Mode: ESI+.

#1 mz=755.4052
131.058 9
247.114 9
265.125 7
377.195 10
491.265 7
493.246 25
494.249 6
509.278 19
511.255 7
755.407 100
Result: Level 4: C41H51FN8O5 | [M+H]+. Retention 2.4 min.

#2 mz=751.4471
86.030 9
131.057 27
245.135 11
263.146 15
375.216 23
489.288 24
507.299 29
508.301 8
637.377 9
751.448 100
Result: Ion C40H57F2N8O4+; neutral C40H56F2N8O4, RDBE 16; structure open. Retention 2.6 min.

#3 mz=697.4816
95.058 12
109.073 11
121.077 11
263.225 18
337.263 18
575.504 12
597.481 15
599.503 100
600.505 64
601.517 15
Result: Peaks explained: 601.517 C39H69O4+, 599.503 C39H67O4+. Likely formula C39H69O8P ([M+H]+, ion C39H70O8P+). Retention 6.4 min.

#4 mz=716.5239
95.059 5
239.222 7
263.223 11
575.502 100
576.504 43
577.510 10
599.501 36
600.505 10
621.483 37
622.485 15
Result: Main product ions: 621.483 C34H70O7P+, 575.502 C37H67O4+, 263.223 C14H31O4+. Lipid: PE 34:2 (C39H74NO8P, [M+H]+). Retention 7.0 min.

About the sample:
Study organism: Several mushrooms species
Instrument: impact HD
Sample: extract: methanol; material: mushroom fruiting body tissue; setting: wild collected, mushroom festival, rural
Title: Mount Pisgah Mushrooms 2019 Samples
Keywords: Mushrooms, Mount Pisgah
